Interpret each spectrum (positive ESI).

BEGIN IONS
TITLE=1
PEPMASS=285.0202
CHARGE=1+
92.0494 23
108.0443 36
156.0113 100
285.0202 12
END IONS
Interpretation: Fragments: 156.0113 C6H6NO2S+, 108.0443 C6H6NO+, 92.0494 C6H6N+. Putatively Sulfachloropyridazine (C10H9ClN4O2S, [M+H]+): Nc1ccc(S(=O)(=O)Nc2ccc(Cl)nn2)cc1 Could also be Sulfaclozine (Nc1ccc(S(=O)(=O)Nc2cncc(Cl)n2)cc1). Compound class: Benzene and substituted derivatives. It comes off at 2.7 min.

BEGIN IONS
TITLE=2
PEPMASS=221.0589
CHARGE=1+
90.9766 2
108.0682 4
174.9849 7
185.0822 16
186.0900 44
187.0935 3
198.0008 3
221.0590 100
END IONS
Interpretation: Likely formula C10H9ClN4 ([M+H]+, ion C10H10ClN4+). It comes off at 2.7 min.
Chance of each structure for C10H9ClN4 [M+H]+: 4-N-(6-chloropyridazin-3-yl)benzene-1,4-diamine, Nc1ccc(Nc2ccc(Cl)nn2)cc1 0.15; 4-N-(5-chloropyrimidin-2-yl)benzene-1,4-diamine, Nc1ccc(Nc2ncc(Cl)cn2)cc1 0.04; Nc1ccc(Nc2nccc(Cl)n2)cc1 (in silico) 0.03; none of these 0.78

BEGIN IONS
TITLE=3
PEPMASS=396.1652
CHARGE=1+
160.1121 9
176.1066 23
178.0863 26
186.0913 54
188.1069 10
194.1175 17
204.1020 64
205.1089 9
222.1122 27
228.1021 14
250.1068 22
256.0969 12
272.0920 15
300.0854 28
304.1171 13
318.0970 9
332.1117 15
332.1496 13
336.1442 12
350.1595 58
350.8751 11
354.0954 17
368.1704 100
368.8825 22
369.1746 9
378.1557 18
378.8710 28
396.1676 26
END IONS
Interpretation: Assigned ions: 368.1704 C18H26NO7+, 350.1595 C18H24NO6+, 204.1020 C12H14NO2+. Likely formula C19H25NO8 ([M+H]+, ion C19H26NO8+). It comes off at 3.3 min.

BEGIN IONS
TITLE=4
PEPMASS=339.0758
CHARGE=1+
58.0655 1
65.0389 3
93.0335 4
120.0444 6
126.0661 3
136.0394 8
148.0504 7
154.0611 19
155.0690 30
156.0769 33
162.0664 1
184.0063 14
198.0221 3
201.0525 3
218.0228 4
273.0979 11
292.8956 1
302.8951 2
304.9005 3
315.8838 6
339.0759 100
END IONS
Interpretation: Likely formula C13H14N4O5S ([M+H]+, ion C13H15N4O5S+). Likely class: Benzene and substituted derivatives. It comes off at 3.5 min.
Chance of each structure for C13H14N4O5S [M+H]+: COc1cc(NS(=O)(=O)c2ccc(NC=O)cc2)nc(OC)n1 0.49; COc1cc(OC)nc(NS(=O)(=O)c2ccc(NC=O)cc2)n1 (in silico) 0.06; none of these 0.45

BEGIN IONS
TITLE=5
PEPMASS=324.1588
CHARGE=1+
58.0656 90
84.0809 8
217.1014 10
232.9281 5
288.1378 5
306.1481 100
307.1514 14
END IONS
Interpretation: Peaks explained: 306.1481 C20H20NO2+, 288.1378 C20H18NO+, 217.1014 C17H13+, 84.0809 C5H10N+, 58.0656 C3H8N+. Likely formula C20H21NO3 ([M+H]+, ion C20H22NO3+). It comes off at 3.5 min.

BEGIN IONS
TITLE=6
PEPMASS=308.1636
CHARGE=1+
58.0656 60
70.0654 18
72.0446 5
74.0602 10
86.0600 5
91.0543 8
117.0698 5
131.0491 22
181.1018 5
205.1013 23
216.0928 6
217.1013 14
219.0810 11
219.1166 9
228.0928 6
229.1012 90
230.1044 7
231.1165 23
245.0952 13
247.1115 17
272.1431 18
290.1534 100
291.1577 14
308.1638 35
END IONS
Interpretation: Likely formula C20H21NO2 ([M+H]+, ion C20H22NO2+). Likely class: Dibenzocycloheptenes. It comes off at 3.7 min.

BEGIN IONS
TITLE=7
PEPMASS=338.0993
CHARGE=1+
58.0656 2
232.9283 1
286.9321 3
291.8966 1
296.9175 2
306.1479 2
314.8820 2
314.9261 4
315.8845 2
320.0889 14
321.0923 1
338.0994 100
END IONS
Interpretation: Likely formula C17H17NO5 ([M+Na]+, ion C17H17NNaO5+). Another ion of the same compound would help confirm this. It comes off at 3.9 min.

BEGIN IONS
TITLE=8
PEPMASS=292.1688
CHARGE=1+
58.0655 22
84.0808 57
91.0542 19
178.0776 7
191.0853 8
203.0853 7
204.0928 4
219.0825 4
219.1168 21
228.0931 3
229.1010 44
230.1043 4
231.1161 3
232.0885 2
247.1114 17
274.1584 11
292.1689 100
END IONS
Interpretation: Likely formula C20H21NO ([M+H]+, ion C20H22NO+). Likely class: Dibenzocycloheptenes. It comes off at 3.9 min.
Chance of each structure for C20H21NO [M+H]+: CN(C)CCC=C1c2ccccc2C2OC2c2ccccc21 0.24; CN(C)CCC=C1c2ccccc2CC(=O)c2ccccc21 (in silico) 0.14; none of these 0.62

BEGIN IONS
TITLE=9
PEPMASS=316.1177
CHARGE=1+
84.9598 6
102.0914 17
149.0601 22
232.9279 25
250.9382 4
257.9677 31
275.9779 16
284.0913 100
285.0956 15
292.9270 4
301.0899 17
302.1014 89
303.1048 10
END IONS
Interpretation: Likely formula C17H17NO5 ([M+H]+, ion C17H18NO5+). It comes off at 3.9 min.

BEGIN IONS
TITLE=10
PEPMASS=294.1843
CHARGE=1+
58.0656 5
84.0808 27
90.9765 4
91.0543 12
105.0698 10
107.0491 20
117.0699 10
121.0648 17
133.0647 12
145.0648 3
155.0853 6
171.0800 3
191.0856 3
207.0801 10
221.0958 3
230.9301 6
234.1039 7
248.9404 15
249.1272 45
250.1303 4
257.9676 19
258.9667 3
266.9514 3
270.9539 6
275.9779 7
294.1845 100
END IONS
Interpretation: Likely formula C20H23NO ([M+H]+, ion C20H24NO+). Likely class: Dibenzocycloheptenes. It comes off at 4.0 min.

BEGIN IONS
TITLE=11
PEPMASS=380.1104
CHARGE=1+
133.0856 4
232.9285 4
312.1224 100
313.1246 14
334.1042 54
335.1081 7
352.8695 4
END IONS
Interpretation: The ion is C19H19NNaO6+. Another ion of the same compound would help confirm this. It comes off at 4.2 min.

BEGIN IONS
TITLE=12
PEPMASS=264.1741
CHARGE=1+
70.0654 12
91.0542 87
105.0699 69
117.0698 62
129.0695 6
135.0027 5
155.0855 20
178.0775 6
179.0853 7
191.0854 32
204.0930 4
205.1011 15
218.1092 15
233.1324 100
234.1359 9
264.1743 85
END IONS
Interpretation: Fragment formulas: 233.1324 C18H17+, 191.0854 C15H11+, 155.0855 C12H11+, 117.0698 C9H9+, 105.0699 C8H9+, 91.0542 C7H7+. [M+H]+, C19H21N, C1(=CCCNC)c2ccccc2CCc2ccccc21, Nortriptyline [level 2]. (Benzenoids > Dibenzocycloheptenes). It comes off at 4.5 min.

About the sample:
Instrument: Q Exactive
Study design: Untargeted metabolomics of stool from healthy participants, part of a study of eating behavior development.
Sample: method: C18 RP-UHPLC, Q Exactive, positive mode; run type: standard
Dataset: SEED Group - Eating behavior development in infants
Keywords: Metabolomics
MassIVE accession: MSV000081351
